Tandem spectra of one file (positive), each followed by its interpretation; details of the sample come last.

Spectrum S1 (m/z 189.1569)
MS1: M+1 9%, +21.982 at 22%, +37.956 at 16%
peak 41.038 39 / peak 42.034 45 <C2H4N+> / peak 43.017 89 <C2H3O+> / peak 43.041 146 / peak 44.049 181 <C2H6N+> / peak 45.052 47 / peak 56.049 148 <C3H6N+> / peak 57.070 65 <C4H9+> / peak 58.065 102 <C3H8N+> / peak 60.080 999 <C3H10N+> / peak 61.084 104 / peak 67.054 250 <C5H7+> / peak 68.046 56 / peak 68.981 119 / peak 69.068 70 <C5H9+> / peak 70.980 64 / peak 84.079 606 <C5H10N+> / peak 85.084 53 / peak 87.992 49 / peak 106.003 49 / peak 130.083 182 / peak 144.136 41 <C8H18NO+ loss of CH3NO> / peak 147.045 48 / peak 189.157 62 <C9H21N2O2+ precursor>
Annotation?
Ion formula C9H21N2O2+; adduct and structure open. Likely class: Carboxylic acids and derivatives. Confidence 1.00. RT 0.9 min. CE 20.

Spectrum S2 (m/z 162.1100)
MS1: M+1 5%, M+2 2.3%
peak 40.961 54 / peak 43.017 695 <C2H3O+> / peak 44.048 316 <C2H6N+> / peak 45.057 125 / peak 57.036 76 / peak 58.064 432 <C3H8N+> / peak 60.080 999 <C3H10N+> / peak 61.027 77 <C2H5O2+> / peak 61.083 102 / peak 86.031 60 / peak 102.090 153 / peak 103.037 305 <C4H7O3+ loss of C3H9N> / peak 162.110 76 <C7H16NO3+ precursor>
Annotation?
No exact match. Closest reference: Deoxycarnitine, C[N+](C)(C)CCCC(=O)O ([M]+ 146.1176), shifted by +15.9949 (+O). That gives C7H16NO3+. The formula is firmer than the structure. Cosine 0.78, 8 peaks. RT 1.1 min. CE 20.

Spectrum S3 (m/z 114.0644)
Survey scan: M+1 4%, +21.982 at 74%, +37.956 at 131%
peak 43.029 101 / peak 44.049 999 <C2H6N+ loss of C2H2N2O> / peak 45.052 31 / peak 114.063 21
Identity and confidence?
Ion formula C4H8N3O+; adduct and structure open. Possibly formed in the source. Confidence 1.00. RT 1.1 min. CE 20.

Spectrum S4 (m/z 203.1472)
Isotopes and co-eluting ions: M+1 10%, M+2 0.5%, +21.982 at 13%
peak 42.034 24 / peak 43.017 20 / peak 44.049 89 <C2H6N+> / peak 46.064 999 <C2H8N+> / peak 56.037 31 / peak 57.043 36 / peak 70.064 824 <C4H8N+> / peak 71.059 353 <C3H7N2+> / peak 71.067 64 / peak 72.080 39 / peak 88.086 107 <C3H10N3+> / peak 116.069 63 / peak 133.095 47 <C5H13N2O2+ loss of C3H6N2> / peak 158.127 105 <C7H16N3O+ loss of CH3NO> / peak 159.130 30 / peak 172.110 21 / peak 203.148 60 <C8H19N4O2+ precursor>
Identity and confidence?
Likely formula C8H18N4O2 ([M+H]+, ion C8H19N4O2+). Likely class: Carboxylic acids and derivatives. Confidence 0.96. RT 1.2 min. CE 20.

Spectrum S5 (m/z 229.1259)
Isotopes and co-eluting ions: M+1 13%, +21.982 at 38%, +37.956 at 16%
peak 43.053 71 <C3H7+> / peak 44.049 382 <C2H6N+> / peak 45.052 21 / peak 70.064 999 <C4H8N+> / peak 71.068 47 / peak 114.065 58 <C4H8N3O+> / peak 115.067 34 / peak 116.069 39 / peak 166.096 28 / peak 184.105 46 <C8H14N3O2+ loss of CH3NO> / peak 212.099 26 / peak 229.128 36 <C9H17N4O3+ precursor>
What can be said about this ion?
Likely formula C9H16N4O3 ([M+H]+, ion C9H17N4O3+). Likely class: Carboxylic acids and derivatives. Confidence 0.99. RT 1.3 min. CE 20.
Ranked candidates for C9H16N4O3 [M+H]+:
- CC1NC(=NCCCC(N)C(=O)O)N=C1O: 23%
- CN1CC(=O)NC1=NCCCC(N)C(=O)O (in silico): 5%
- CC1N=C(NC(CCCN)C(=O)O)NC1=O: 4%
- not listed: 68%

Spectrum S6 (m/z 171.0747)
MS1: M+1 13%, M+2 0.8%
peak 46.064 554 <C2H8N+> / peak 54.004 70 / peak 54.034 390 <C3H4N+> / peak 56.048 999 <C3H6N+> / peak 70.065 679 <C4H8N+> / peak 95.060 921 <C5H7N2+ loss of C2H4O3> / peak 96.067 375 / peak 97.074 359 <C5H9N2+ loss of C2H2O3> / peak 124.058 421 / peak 125.069 819 <C6H9N2O+ loss of CH2O2> / peak 126.098 336 / peak 141.935 70 / peak 171.073 289
Best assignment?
Formula only (level 4): ion C7H11N2O3+; adduct uncertain. RT 1.3 min. CE 20.

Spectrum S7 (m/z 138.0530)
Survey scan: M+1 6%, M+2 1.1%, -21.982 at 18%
peak 42.033 118 <C2H4N+ loss of C5H4O2> / peak 49.032 29 / peak 50.015 519 / peak 51.022 506 <C4H3+ loss of C3H5NO2> / peak 52.030 557 / peak 53.038 328 <C4H5+ loss of C3H3NO2> / peak 65.037 181 <C5H5+ loss of C2H3NO2> / peak 78.033 153 <C5H4N+ loss of C2H4O2> / peak 79.044 143 / peak 91.908 111 / peak 94.063 143 <C6H8N+ loss of CO2> / peak 124.135 29 / peak 138.053 999 <C7H8NO2+ precursor>
Annotation?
Ion formula C7H8NO2+; adduct and structure open. Likely class: Pyridines and derivatives. Possibly formed in the source. Confidence 1.00. RT 1.4 min. CE 20.

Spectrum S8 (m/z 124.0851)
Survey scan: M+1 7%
peak 41.039 166 <C3H5+ loss of C3H5N3> / peak 42.034 362 <C2H4N+ loss of C4H6N2> / peak 43.015 135 / peak 54.032 74 <C3H4N+ loss of C3H6N2> / peak 56.049 999 <C3H6N+ loss of C3H4N2> / peak 57.052 104 / peak 70.064 85 <C4H8N+ loss of C2H2N2> / peak 81.043 151 <C4H5N2+ loss of C2H5N> / peak 82.052 83 / peak 82.062 61 / peak 83.060 59 <C4H7N2+ loss of C2H3N> / peak 109.064 65 / peak 124.085 115 <C6H10N3+ precursor>
Which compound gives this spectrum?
Tentative composition C6H10N3+. Possibly formed in the source. Confidence 0.75. RT 1.5 min. CE 20.

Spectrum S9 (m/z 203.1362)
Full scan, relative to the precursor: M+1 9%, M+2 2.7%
peak 41.038 208 <C3H5+> / peak 42.033 174 <C2H4N+> / peak 43.017 572 <C2H3O+> / peak 44.049 194 <C2H6N+> / peak 45.032 59 <C2H5O+> / peak 46.064 160 <C2H8N+> / peak 55.053 102 <C4H7+> / peak 56.048 339 <C3H6N+> / peak 57.072 55 / peak 58.065 57 <C3H8N+> / peak 60.043 142 <C2H6NO+> / peak 65.038 52 <C5H5+> / peak 67.040 35 / peak 67.053 178 <C5H7+> / peak 70.064 316 <C4H8N+> / peak 71.059 95 <C3H7N2+> / peak 72.044 63 <C3H6NO+> / peak 74.022 37 / peak 84.080 999 <C5H10N+> / peak 85.083 112 / peak 88.086 61 / peak 98.095 180 <C6H12N+> / peak 129.136 43 <C7H17N2+ loss of C2H2O3> / peak 130.083 178 / peak 131.086 51 / peak 143.115 254 <C7H15N2O+ loss of C2H4O2> / peak 161.126 95 <C7H17N2O2+ loss of C2H2O> / peak 203.134 82
Best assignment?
Likely formula C9H18N2O3 ([M+H]+, ion C9H19N2O3+). Likely class: Carboxylic acids and derivatives. Confidence 0.97. RT 1.5 min. CE 20.
Ranked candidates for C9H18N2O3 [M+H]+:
- N2-acetyl,N6-methyllysine, CNCCCCC(NC(C)=O)C(=O)O: 21%
- not listed: 79%

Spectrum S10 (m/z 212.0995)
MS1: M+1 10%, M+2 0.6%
peak 41.038 43 <C3H5+> / peak 42.034 77 <C2H4N+> / peak 43.017 192 <C2H3O+> / peak 46.064 26 / peak 54.033 43 <C3H4N+> / peak 56.049 233 <C3H6N+> / peak 66.033 35 / peak 67.041 26 / peak 68.048 45 <C4H6N+> / peak 70.064 30 / peak 81.044 37 / peak 83.059 80 <C4H7N2+> / peak 96.068 65 / peak 97.074 41 <C5H9N2+> / peak 109.075 170 <C6H9N2+> / peak 124.085 999 <C6H10N3+ loss of C3H4O3> / peak 125.087 46 / peak 126.100 25 / peak 153.066 26 / peak 166.095 238 <C8H12N3O+ loss of CH2O2> / peak 170.091 324 <C7H12N3O2+ loss of C2H2O> / peak 171.090 33 / peak 212.099 52
Best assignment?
Likely formula C9H13N3O3 ([M+H]+, ion C9H14N3O3+). Likely class: Carboxylic acids and derivatives. Confidence 0.99. RT 1.5 min. CE 20.
Ranked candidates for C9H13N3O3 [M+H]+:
- N-Acetyl-1-methyl-histidine, CC(=O)NC(Cc1cn(C)cn1)C(=O)O: 33%
- N-Acetyl-3-methylhistidine, CC(=O)NC(Cc1cncn1C)C(=O)O: 4%
- not listed: 63%

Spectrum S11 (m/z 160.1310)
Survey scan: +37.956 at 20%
peak 41.038 53 <C3H5+> / peak 43.017 61 <C2H3O+> / peak 43.042 37 / peak 44.026 51 / peak 44.049 221 <C2H6N+> / peak 45.056 38 / peak 53.001 26 / peak 53.042 32 / peak 55.054 999 <C4H7+> / peak 56.050 37 / peak 56.057 68 / peak 58.066 47 <C3H8N+> / peak 59.048 30 / peak 60.080 359 <C3H10N+> / peak 61.077 26 / peak 61.084 30 / peak 83.050 37 / peak 84.081 41 <C5H10N+ loss of C3H8O2> / peak 101.060 45 <C5H9O2+ loss of C3H9N> / peak 160.131 81 <C8H18NO2+ precursor>
Annotation?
Tentative composition C8H18NO2+. Confidence 0.76. RT 1.5 min. CE 20.

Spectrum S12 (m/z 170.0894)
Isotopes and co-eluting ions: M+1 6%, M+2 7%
peak 41.025 52 / peak 42.032 92 <C2H4N+> / peak 43.029 95 / peak 54.032 95 <C3H4N+> / peak 56.049 646 <C3H6N+> / peak 59.067 130 / peak 68.049 201 <C4H6N+> / peak 73.030 24 / peak 79.900 24 / peak 81.045 168 <C4H5N2+ loss of C3H7NO2> / peak 83.059 244 <C4H7N2+ loss of C3H5NO2> / peak 86.098 147 / peak 94.002 24 / peak 96.067 125 / peak 97.074 109 <C5H9N2+ loss of C2H3NO2> / peak 107.111 24 / peak 109.073 109 / peak 111.051 24 / peak 124.085 999 <C6H10N3+ loss of CH2O2> / peak 150.988 24
Identity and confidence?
Ion formula C7H12N3O2+; adduct and structure open. Likely class: Carboxylic acids and derivatives. Possibly formed in the source. Confidence 1.00. RT 1.5 min. CE 20.

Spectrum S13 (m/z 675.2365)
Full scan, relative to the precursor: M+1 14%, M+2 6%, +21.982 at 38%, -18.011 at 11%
peak 60.044 296 <C2H6NO+> / peak 125.076 163 / peak 126.054 462 <C6H8NO2+> / peak 138.052 999 / peak 144.061 231 / peak 151.037 157 <C8H7O3+> / peak 168.061 744 / peak 186.075 308 <C8H12NO4+> / peak 196.058 139 <C9H10NO4+> / peak 203.135 148 / peak 204.085 522 <C8H14NO5+> / peak 214.070 127 <C9H12NO5+> / peak 222.093 878 / peak 223.098 148 / peak 256.079 119 <C11H14NO6+> / peak 257.147 125 <C12H21N2O4+> / peak 274.087 649 <C18H12NO2+> / peak 279.090 127 <C20H11N2+> / peak 292.100 424 <C11H18NO8+> / peak 326.073 151 / peak 365.101 320 / peak 366.135 708 / peak 367.137 222 / peak 384.145 676 <C14H26NO11+> / peak 430.711 127 / peak 465.746 125 / peak 657.226 288 <C25H41N2O18+ loss of H2O> / peak 675.231 125
What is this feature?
[M+H]+ of C25H42N2O19: 3'-SLN, CC(=O)NC1C(O)OC(CO)C(OC2OC(CO)C(O)C(OC3(C(=O)O)CC(O)C(NC(C)=O)C(C(O)C(O)CO)O3)C2O)C1O, or an isomer much like it. Confidence 0.93. RT 1.6 min. CE 20.

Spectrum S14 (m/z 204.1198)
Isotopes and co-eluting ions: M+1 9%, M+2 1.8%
peak 41.038 51 <C3H5+> / peak 42.034 45 <C2H4N+> / peak 43.017 400 <C2H3O+> / peak 44.049 101 <C2H6N+> / peak 45.056 25 / peak 56.048 76 <C3H6N+> / peak 57.033 173 <C3H5O+> / peak 58.065 87 <C3H8N+> / peak 60.080 617 <C3H10N+> / peak 67.053 30 / peak 70.064 51 <C4H8N+> / peak 71.060 27 / peak 84.080 211 <C5H10N+> / peak 85.027 999 <C4H5O2+> / peak 86.031 24 / peak 98.096 32 / peak 100.073 44 <C5H10NO+> / peak 130.084 24 / peak 143.116 55 / peak 144.099 29 / peak 145.047 48 <C6H9O4+ loss of C3H9N> / peak 204.122 70 <C9H18NO4+ precursor>
Identity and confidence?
Ion formula C9H18NO4+; adduct and structure open. Likely class: Fatty Acyls. Confidence 1.00. RT 1.7 min. CE 20.

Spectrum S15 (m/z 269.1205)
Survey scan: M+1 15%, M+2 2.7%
peak 55.018 31 / peak 72.044 163 <C3H6NO+> / peak 73.046 22 / peak 93.043 28 / peak 110.069 999 <C5H8N3+ histidine immonium> / peak 111.072 43 / peak 114.053 122 <C5H8NO2+> / peak 156.075 812 <C6H10N3O2+> / peak 157.079 71 / peak 164.079 71 <C8H10N3O+> / peak 210.085 25 / peak 223.115 45 / peak 269.121 49 <C11H17N4O4+ precursor>
Annotation?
C11H16N4O4, seen as [M+H]+; assigned to N-Acetyl-L-carnosine, CC(=O)NCCC(=O)NC(Cc1cnc[nH]1)C(=O)O. Confidence 0.91. RT 1.8 min. CE 20.
Ranked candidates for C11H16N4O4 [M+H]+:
- N-Acetyl-L-carnosine, CC(=O)NCCC(=O)NC(Cc1cnc[nH]1)C(=O)O: 91%
- not listed: 9%

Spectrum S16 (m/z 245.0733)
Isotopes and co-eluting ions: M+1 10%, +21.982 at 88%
peak 41.038 110 <C3H5+> / peak 42.033 92 <C2H4N+> / peak 43.017 243 <C2H3O+> / peak 44.013 106 <CH2NO+> / peak 44.049 151 <C2H6N+> / peak 53.038 148 <C4H5+> / peak 54.033 544 <C3H4N+> / peak 55.017 723 <C3H3O+> / peak 56.049 277 <C3H6N+> / peak 57.032 144 <C3H5O+> / peak 65.037 145 <C5H5+> / peak 68.048 202 <C4H6N+> / peak 82.027 274 <C4H4NO+> / peak 82.064 69 <C5H8N+> / peak 120.042 115 <C7H6NO+> / peak 125.032 999 <C5H5N2O2+> / peak 139.048 88 <C6H7N2O2+> / peak 148.036 205 / peak 151.047 202 / peak 153.066 70 <C7H9N2O2+ loss of C2H4O4> / peak 155.042 635 / peak 163.048 362 <C8H7N2O2+ loss of CH6O4> / peak 166.047 77 / peak 167.042 419 / peak 179.042 305 / peak 191.043 692 <C9H7N2O3+ loss of 3 H2O> / peak 192.045 66 / peak 209.052 236
Which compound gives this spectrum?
Likely formula C9H12N2O6 ([M+H]+, ion C9H13N2O6+). Confidence 0.99. RT 1.9 min. CE 20.
Ranked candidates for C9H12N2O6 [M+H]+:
- Pseudouridine, O=c1[nH]cc(C2OC(CO)C(O)C2O)c(=O)[nH]1: 35%
- 5-(3,4,5-trihydroxyoxan-2-yl)-1H-pyrimidine-2,4-dione, O=c1[nH]cc(C2OCC(O)C(O)C2O)c(=O)[nH]1: 7%
- O=C1C=NC(C2OC(CO)C(O)C2O)C(=O)N1: 5%
- O=C1N=NC=C1C1OC(CO)C(O)C(O)C1O: 4%
- O=c1cc(C2OC(CO)C(O)C2O)[nH]c(=O)[nH]1: 3%
- not listed: 46%

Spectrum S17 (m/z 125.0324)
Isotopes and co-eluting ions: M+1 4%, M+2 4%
peak 42.033 166 <C2H4N+ loss of C3HNO2> / peak 50.013 138 / peak 51.021 258 <C4H3+ loss of CH2N2O2> / peak 54.033 864 <C3H4N+ loss of C2HNO2> / peak 54.044 138 / peak 55.017 999 <C3H3O+ loss of C2H2N2O> / peak 55.028 421 <C2H3N2+ loss of C3H2O2> / peak 79.018 108 / peak 81.870 28 / peak 82.026 215 / peak 109.076 148
Annotation?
Ion formula C5H5N2O2+; adduct and structure open. Confidence 0.99. RT 1.9 min. CE 20.

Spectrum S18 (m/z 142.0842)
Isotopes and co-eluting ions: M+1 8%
peak 41.038 40 <C3H5+> / peak 42.033 192 <C2H4N+> / peak 44.049 100 <C2H6N+ loss of C5H6O2> / peak 53.040 22 <C4H5+ loss of C3H7NO2> / peak 55.018 26 / peak 55.053 83 <C4H7+ loss of C3H5NO2> / peak 56.049 165 <C3H6N+ loss of C4H6O2> / peak 57.068 24 / peak 67.040 26 / peak 67.054 21 <C5H7+ loss of C2H5NO2> / peak 68.049 999 <C4H6N+ loss of C3H6O2> / peak 69.051 23 / peak 69.068 24 / peak 70.062 27 / peak 84.081 21 <C5H10N+ loss of C2H2O2> / peak 96.080 49 <C6H10N+ loss of CH2O2> / peak 142.084 40 <C7H12NO2+ precursor>
Identity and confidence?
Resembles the [M+H]+ spectrum of 1-(dimethylamino)cyclopropanecarboxylic acid (CN(C)C1(C(=O)O)CC1, m/z 130.0863); the precursor differs by +C. Likely C7H11NO2, observed as [M+H]+. Treat the relationship as a lead only. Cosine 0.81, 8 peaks. RT 1.9 min. CE 20.

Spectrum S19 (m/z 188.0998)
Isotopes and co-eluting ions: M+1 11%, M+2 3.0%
peak 41.038 261 <C3H5+> / peak 42.020 97 / peak 43.017 576 <C2H3O+> / peak 43.029 999 / peak 44.995 78 <CHO2+> / peak 51.021 93 <C4H3+> / peak 53.001 112 <C3HO+> / peak 55.017 62 <C3H3O+> / peak 55.028 80 <C2H3N2+> / peak 55.053 282 <C4H7+> / peak 56.049 769 <C3H6N+> / peak 57.032 245 / peak 57.038 74 / peak 57.069 123 <C4H9+> / peak 60.055 605 / peak 60.077 85 / peak 65.036 71 / peak 67.054 591 <C5H7+> / peak 68.012 95 <C3H2NO+> / peak 69.039 100 / peak 84.041 242 / peak 84.080 838 <C5H10N+> / peak 84.089 154 / peak 85.063 334 <C5H9O+> / peak 85.084 119 / peak 130.048 62 <C5H8NO3+ loss of C2H6N2> / peak 130.064 99 / peak 142.085 88
Identity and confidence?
Likely formula C7H13N3O3 ([M+H]+, ion C7H14N3O3+). Confidence 0.92. RT 2.0 min. CE 20.
Ranked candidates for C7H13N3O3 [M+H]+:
- 6-(diaminomethylideneamino)-2-oxohexanoic acid, NC(N)=NCCCCC(=O)C(=O)O: 22%
- 5-guanidino-3-methyl-2-oxopentanoic acid, CC(CCNC(=N)N)C(=O)C(=O)O: 14%
- not listed: 64%

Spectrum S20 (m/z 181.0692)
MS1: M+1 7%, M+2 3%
peak 42.033 999 <C2H4N+> / peak 43.018 92 <C2H3O+> / peak 43.030 69 / peak 44.027 46 / peak 44.037 66 / peak 45.033 52 <C2H5O+> / peak 53.014 38 / peak 53.039 39 / peak 54.033 156 <C3H4N+> / peak 55.028 346 <C2H3N2+> / peak 56.049 439 <C3H6N+> / peak 57.051 42 / peak 58.028 150 <C2H4NO+> / peak 61.009 66 / peak 67.018 42 <C4H3O+> / peak 69.044 430 <C3H5N2+> / peak 80.049 57 <C5H6N+> / peak 83.058 55 / peak 103.000 42 / peak 107.059 45 <C6H7N2+ loss of CH2N2O2> / peak 121.085 45 / peak 124.049 488 <C5H6N3O+ loss of C2H3NO> / peak 138.063 230 / peak 140.044 47 <C5H6N3O2+ loss of C2H3N> / peak 142.059 67 <C5H8N3O2+ loss of C2HN> / peak 151.034 41 / peak 168.039 143 / peak 181.070 554 <C7H9N4O2+ precursor>
Best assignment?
Likely formula C7H8N4O2 ([M+H]+, ion C7H9N4O2+). Confidence 0.97. RT 2.0 min. CE 20.
Ranked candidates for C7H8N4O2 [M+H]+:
- 1,8-dimethyl-3,7-dihydropurine-2,6-dione, Cc1nc2[nH]c(=O)n(C)c(=O)c2[nH]1: 16%
- 3,6-dimethyl-7,9-dihydropurine-2,8-dione, Cc1nc(=O)n(C)c2[nH]c(=O)[nH]c12: 13%
- Paraxanthine, Cn1c(O)nc2ncn(C)c2c1=O: 12%
- 1,7-dimethyl-9H-purine-6,8-dione, Cn1cnc2[nH]c(=O)n(C)c2c1=O: 6%
- not listed: 53%

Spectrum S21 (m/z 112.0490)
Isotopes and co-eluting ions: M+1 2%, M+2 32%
peak 40.018 359 <C2H2N+ loss of C2H4N2O> / peak 42.033 999 <C2H4N+ loss of C2H2N2O> / peak 52.018 485 <C3H2N+ loss of CH4N2O> / peak 53.004 170 <C3HO+ loss of CH5N3> / peak 53.010 82 / peak 55.055 330 / peak 58.915 44 / peak 67.963 44 / peak 70.027 267 <C3H4NO+ loss of CH2N2> / peak 80.937 44 / peak 94.039 485 <C4H4N3+ loss of H2O> / peak 95.021 194 / peak 96.865 141
Which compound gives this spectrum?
Ion formula C4H6N3O+; adduct and structure open. Confidence 0.95. RT 2.1 min. CE 20.

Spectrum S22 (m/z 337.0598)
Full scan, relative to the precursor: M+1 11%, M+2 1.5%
peak 43.029 92 / peak 44.012 23 / peak 55.028 54 <C2H3N2+> / peak 70.039 31 / peak 124.013 27 / peak 126.028 156 / peak 141.038 144 / peak 152.007 137 / peak 169.033 999 / peak 170.035 44
Which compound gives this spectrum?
Ion formula C10H9N8O6+; adduct and structure open. Confidence 0.96. RT 2.2 min. CE 20.

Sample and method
Source: Homo sapiens
MS platform: Bruker TIMS tof MS
Preparation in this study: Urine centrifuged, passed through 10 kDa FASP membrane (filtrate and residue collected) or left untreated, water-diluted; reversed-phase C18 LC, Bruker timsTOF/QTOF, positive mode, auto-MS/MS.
Extract: untreated raw urine
Material: urine
Run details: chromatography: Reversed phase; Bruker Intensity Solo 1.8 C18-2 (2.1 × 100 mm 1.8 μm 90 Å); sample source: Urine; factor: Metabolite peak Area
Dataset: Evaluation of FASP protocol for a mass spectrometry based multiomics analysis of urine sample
